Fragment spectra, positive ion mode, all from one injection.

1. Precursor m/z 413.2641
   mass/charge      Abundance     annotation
      413.2640            999    precursor
       84.0806            778      C5H10N+
      130.0863            298    C6H12NO2+
      395.2529            276  C21H35N2O5+
      147.1128            256   C6H15N2O2+
      167.1427            219     C11H19O+
      351.2638            126  C20H35N2O3+
      125.0601            119      C7H9O2+
      349.2478            102  C20H33N2O3+
      129.1018             81    C6H13N2O+
      350.2343             81
       70.0647             71       C4H8N+
      396.2558             62
      127.0865             61    C6H11N2O+
       85.0839             50
      221.1536             50    C14H21O2+
      369.2758             46  C20H37N2O4+
       83.0853             43       C6H11+
      223.1705             39
      222.1849             36    C14H24NO+
      393.2357             34
       97.1014             34       C7H13+
Interpretation: Ion C21H37N2O6+, likely [M+H]+ of C21H36N2O6; structure open. Estimated probability 0.97. Observed at 7.6 min.

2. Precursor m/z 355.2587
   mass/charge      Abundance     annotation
      355.2590            999    precursor
       84.0809            660      C5H10N+
      130.0863            479    C6H12NO2+
      147.1129            477   C6H15N2O2+
      129.1022            172    C6H13N2O+
      209.1536            106    C13H21O2+
      125.0596             83
       97.1010             45       C7H13+
      153.0906             43
      137.0963             40
      167.1431             39
      111.0442             38
       85.0843             37
      139.0755             34     C8H11O2+
      131.0889             33
       68.9972             32
       83.0859             32       C6H11+
      148.1155             29
       97.0650             27       C6H9O+
Interpretation: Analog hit: FA 12:1 amide of lysine | [M+H]+ | delta +27.9949 | +CO. (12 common, 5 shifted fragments) Likely C19H34N2O4, observed as [M+H]+. The scaffold is a hypothesis. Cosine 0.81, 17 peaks. Observed at 7.8 min.

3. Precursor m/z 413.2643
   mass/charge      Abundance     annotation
      413.2643            999    precursor
       84.0808            727      C5H10N+
      130.0862            280    C6H12NO2+
      395.2539            234  C21H35N2O5+
      147.1127            204   C6H15N2O2+
      167.1429            198     C11H19O+
      350.2345             84
      349.2486             77  C20H33N2O3+
      127.0864             69    C6H11N2O+
      125.0599             59      C7H9O2+
      221.1541             58    C14H21O2+
      129.1026             48    C6H13N2O+
      396.2581             46
       83.0854             42       C6H11+
       85.0842             39
       97.1011             37       C7H13+
      351.2619             37
      331.2391             36  C20H31N2O2+
Interpretation: Ion C21H37N2O6+, likely [M+H]+ of C21H36N2O6; structure open. Class: Carboxylic acids and derivatives. Estimated probability 0.97. Observed at 7.6 min.

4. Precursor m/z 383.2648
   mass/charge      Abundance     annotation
      383.2650            999    precursor
      175.1190            951   C6H15N4O2+
      116.0704            292    C5H10NO2+
      158.0926            237   C6H12N3O2+
       70.0651            236       C4H8N+
      130.0974            137    C5H12N3O+
      167.1426            124     C11H19O+
      201.0980             99   C7H13N4O3+
      112.0867             81     C5H10N3+
      176.1208             80
Interpretation: Ion C19H35N4O4+, likely [M+H]+ of C19H34N4O4; structure open. Class: Carboxylic acids and derivatives. Estimated probability 0.99. Observed at 8.0 min.

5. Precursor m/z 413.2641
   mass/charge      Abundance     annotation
      413.2645            999    precursor
       84.0809            773      C5H10N+
      130.0863            298    C6H12NO2+
      395.2546            256  C21H35N2O5+
      167.1431            244     C11H19O+
      147.1129            235   C6H15N2O2+
      349.2491             95  C20H33N2O3+
      127.0868             75    C6H11N2O+
      350.2336             72   C20H32NO4+
      221.1540             62    C14H21O2+
      396.2587             50
      129.1027             49    C6H13N2O+
       83.0859             49       C6H11+
      125.0596             46      C7H9O2+
       97.1011             39       C7H13+
      331.2385             38  C20H31N2O2+
       85.0841             37
      165.1024             33    C9H13N2O+
Interpretation: Ion C21H37N2O6+, likely [M+H]+ of C21H36N2O6; structure open. Estimated probability 0.97. Observed at 7.6 min.

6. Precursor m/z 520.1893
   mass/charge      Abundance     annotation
      520.1905            999    precursor
      346.0894            586 C18H14F2NO4+
      314.0638            574
      331.0669            277  C20H9F2N2O+
       84.0809            244      C5H10N+
      281.0839            159
      347.0931            157
      315.0677            156
      294.1675            142
       70.0652            110       C4H8N+
      110.0714            105
      518.2325            100
      348.1018             98
      116.0710             80    C5H10NO2+
      332.0683             74
      502.1823             70 C23H23F3N7O3+
      306.0714             52
      101.1074             49     C5H13N2+
      286.0685             41
Interpretation: Best formula C23H24F3N7O4 as [M+H]+; not identified further. Observed at 7.7 min.

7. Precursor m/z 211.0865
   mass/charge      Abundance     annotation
      211.0863            999    precursor
      169.0761            436     C11H9N2+
      193.0758            373     C13H9N2+
      167.0603             78     C11H7N2+
      194.0794             52
      170.0793             52
      168.0665             26
      192.0693             22
       86.0962             22
      115.0551             21
       70.0649             19
Interpretation: Level 3: C13H10N2O | [M+H]+ | 1-acetyl beta carboline or isomer | c1cccc2[nH]c3c(C(C)=O)nccc3c12. Class: Harmala alkaloids. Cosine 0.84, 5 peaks. Observed at 7.6 min.

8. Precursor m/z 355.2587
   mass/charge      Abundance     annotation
      355.2589            999    precursor
       84.0807            563      C5H10N+
      147.1125            431   C6H15N2O2+
      130.0860            430    C6H12NO2+
      129.1020            170    C6H13N2O+
      209.1533             91    C13H21O2+
      125.0595             67      C7H9O2+
      111.0439             38      C6H7O2+
      167.1428             38
       97.1014             38       C7H13+
       85.0839             35
      131.0890             34
      153.0906             34
      137.0961             32
      139.0754             31
      148.1159             29
       68.9974             24
       83.0855             23       C6H11+
Interpretation: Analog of FA 13:1 amide of lysine; mass difference +13.9793, +O -H2. (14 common, 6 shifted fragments) Likely C19H34N2O4, observed as [M+H]+. Suggests CH2 oxidized to a carbonyl. The link is tentative. Observed at 7.8 min.

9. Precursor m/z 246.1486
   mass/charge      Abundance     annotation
      246.1493            999    precursor
      173.0833            401   C11H11NO+•
      200.1067            169    C13H14NO+
      186.0910             95    C12H12NO+
      172.0757             79    C11H10NO+
      144.0808             78     C10H10N+
      130.0650             74       C9H8N+
      176.0708             58   C10H10NO2+
      120.0812             39      C8H10N+
      174.0865             39
      187.0984             26
      145.0865             25
      158.0594             19     C10H8NO+
Interpretation: Ion formula C15H20NO2+; adduct and structure open. Class: Quinolines and derivatives. Estimated probability 1.00. Observed at 8.1 min.

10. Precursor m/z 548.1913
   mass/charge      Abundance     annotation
      548.1905            999    precursor
      530.1808            682 C23H36N3O5S3+
      107.0488            528       C7H7O+
      277.1213            421
      227.1389            319  C11H19N2O3+
      158.1177            307    C8H16NO2+
      373.0706            292 C15H21N2O3S3+
      140.1066            286     C8H14NO+
      176.1275            255    C8H18NO3+
      214.0347            206
      186.1127            200    C9H16NO3+
       99.0257            194       C5H7S+
      104.0525            182     C4H10NS+
      531.1833            167
      345.0746            164 C14H21N2O2S3+
      272.0769            163 C12H18NO2S2+
      212.1274            138   C11H18NO3+
      162.0913            129    C10H12NO+
      238.0894            124  C12H16NO2S+
      244.0823            115
      196.0784            111   C10H14NOS+
      532.1743            109 C23H36N2O6S3+•
      210.0932            109
      235.1187            108   C11H23OS2+
      265.1527             96
      472.1901             90
      158.0258             84
       88.0389             81     C3H6NO2+
      111.0269             79       C6H7S+
       70.0647             75       C4H8N+
      259.1110             72
       79.0543             72        C6H7+
      141.0901             68     C8H13O2+
       95.0851             64       C7H11+
      194.0623             60   C10H12NOS+
      116.0716             58
Interpretation: Ion C23H38N3O6S3+, likely [M+H]+ of C23H37N3O6S3; structure open. Class: Peptidomimetics. Estimated probability 0.98. Observed at 8.1 min.

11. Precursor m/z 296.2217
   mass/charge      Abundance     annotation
      296.2219            999    precursor
      278.2110            241   C17H28NO2+
      294.1663            182
      115.0392            127      C5H7O3+
      182.1904             58     C12H24N+
      180.1011             40   C10H14NO2+
      166.1581             40     C11H20N+
      279.2147             39
      222.1852             38    C14H24NO+
       95.0862             35       C7H11+
      134.0959             29      C9H12N+
      114.0552             29     C5H8NO2+
      162.0911             28    C10H12NO+
      148.0755             27     C9H10NO+
      109.1011             25       C8H13+
      266.1538             24
       84.0807             23      C5H10N+
      173.0835             22
      232.2062             20     C16H26N+
      206.1904             19     C14H24N+
       96.0810             19      C6H10N+
      194.1893             19     C13H24N+
      120.0801             19      C8H10N+
      210.1845             18    C13H24NO+
       81.0698             17        C6H9+
      124.0769             17
       93.0692             15        C7H9+
Interpretation: Ion formula C17H30NO3+; adduct and structure open. Estimated probability 0.99. Observed at 7.7 min.

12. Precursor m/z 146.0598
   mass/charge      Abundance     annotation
      128.0493            999       C9H6N+
      146.0601            942    precursor
      129.0502            157
       91.0545            103        C7H7+
       77.0385             71        C6H5+
      101.0386             55        C8H5+
Interpretation: Ion formula C9H8NO+; adduct and structure open. Estimated probability 1.00. Observed at 7.5 min.

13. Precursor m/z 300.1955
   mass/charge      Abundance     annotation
      282.1852            999    C19H24NO+
      300.1962            630    precursor
      197.0833            265   C13H11NO+•
      173.0836            249   C11H11NO+•
      283.1891            203
      198.0903            178    C13H12NO+
      210.0912            136
      224.1069            117
      184.0758             97    C12H10NO+
      211.0979             80
      196.0767             79
      225.1142             77
      174.0885             74
      212.1072             65    C14H14NO+
      186.0904             58    C12H12NO+
Interpretation: Ion C19H26NO2+, likely [M+H]+ of C19H25NO2; structure open. Class: Quinolines and derivatives. Estimated probability 0.96. Observed at 7.8 min.
Possible structures for C19H25NO2 [M+H]+ (probability): 1-hydroxy-3-methyl-2-[(E)-non-2-enyl]quinolin-4-one, CCCCCCC=CCc1c(C)c(=O)c2ccccc2n1O (30%) | 2-[(E)-1-hydroxynon-2-enyl]-3-methyl-1H-quinolin-4-one, CCCCCCC=CC(O)c1[nH]c2ccccc2c(=O)c1C (12%) | something else (58%)

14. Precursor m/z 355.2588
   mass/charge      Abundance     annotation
      355.2589            999    precursor
       84.0808            733      C5H10N+
      147.1127            487   C6H15N2O2+
      130.0863            467    C6H12NO2+
      129.1021            194    C6H13N2O+
      125.0596            117      C7H9O2+
      209.1541            106    C13H21O2+
       97.1011             66       C7H13+
      167.1425             47
      353.2303             44
      139.0747             43
      111.0444             41      C6H7O2+
       85.0839             41
      153.0909             40
      148.1154             36
      131.0894             34
Interpretation: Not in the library, but it fragments like FA 13:1 amide of lysine offset by +13.9793 = +O -H2. (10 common, 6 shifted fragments) That gives C19H34N2O4 ([M+H]+). Suggests CH2 oxidized to a carbonyl. The formula is firmer than the structure. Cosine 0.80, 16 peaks. Observed at 7.8 min.

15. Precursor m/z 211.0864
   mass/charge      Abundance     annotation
      211.0863            999    precursor
      169.0759            482     C11H9N2+
      193.0757            390     C13H9N2+
      167.0603            100     C11H7N2+
      170.0790             57
      194.0794             56
      168.0661             38
      192.0690             31
      115.0545             28
      166.0649             26      C12H8N+
      142.0656             22
       86.0962             21
       98.0604             20
Interpretation: [M+H]+ of C13H10N2O. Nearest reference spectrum 1-acetyl beta carboline, c1ccc2[nH]c3c(C(C)=O)nccc3c2c1; the fit is partial, so an isomer is as likely. Compound class: Harmala alkaloids. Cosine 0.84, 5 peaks. Observed at 7.6 min.

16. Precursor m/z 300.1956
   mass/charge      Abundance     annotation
      282.1852            999    C19H24NO+
      300.1953            639    precursor
      173.0830            286   C11H11NO+•
      197.0837            274   C13H11NO+•
      283.1885            208
      198.0912            193    C13H12NO+
      210.0914            172
      224.1071            141
      184.0759            125    C12H10NO+
      168.0051            103
      196.0754            103
      211.0985            102   C14H13NO+•
      212.1063             87    C14H14NO+
      225.1132             76
      174.0891             74
      199.0971             64
      186.0914             49    C12H12NO+
Interpretation: Ion C19H26NO2+, likely [M+H]+ of C19H25NO2; structure open. Class: Quinolines and derivatives. Estimated probability 0.95. Observed at 7.8 min.
Possible structures for C19H25NO2 [M+H]+ (probability): 1-hydroxy-3-methyl-2-[(E)-non-2-enyl]quinolin-4-one, CCCCCCC=CCc1c(C)c(=O)c2ccccc2n1O (30%) | 2-[(E)-1-hydroxynon-2-enyl]-3-methyl-1H-quinolin-4-one, CCCCCCC=CC(O)c1[nH]c2ccccc2c(=O)c1C (12%) | something else (58%)

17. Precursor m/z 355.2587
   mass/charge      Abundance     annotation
      355.2590            999    precursor
       84.0808            975      C5H10N+
      147.1126            586   C6H15N2O2+
      130.0861            522    C6H12NO2+
      292.2270            157   C18H30NO2+
      209.1534            121
      125.0597             84
      167.1429             60
       85.0839             56
       97.1011             55       C7H13+
      111.0444             40
      148.1154             40
Interpretation: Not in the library, but it fragments like FA 11:1 amide of lysine offset by +42.0106 = +C2H2O. (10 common, 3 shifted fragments) Formula C19H34N2O4, [M+H]+. The formula is firmer than the structure. Observed at 8.1 min.

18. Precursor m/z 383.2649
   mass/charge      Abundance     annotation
      383.2653            999    precursor
      175.1191            808   C6H15N4O2+
      116.0704            282    C5H10NO2+
       70.0651            194       C4H8N+
      158.0922            177   C6H12N3O2+
      130.0970            126    C5H12N3O+
      167.1432            105     C11H19O+
      201.0983             98   C7H13N4O3+
      112.0872             69     C5H10N3+
      176.1220             64
      115.0872             34    C5H11N2O+
Interpretation: Ion C19H35N4O4+, likely [M+H]+ of C19H34N4O4; structure open. Class: Carboxylic acids and derivatives. Estimated probability 0.99. Observed at 8.0 min.

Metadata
Organism: Burkholderia
Instrument: impact
Strain: Burkholderia multivorans CF-1
Time: 24 h
Extract: solid-phase extraction
Medium: LB
Dataset: Burkholderia trimethoprim LB
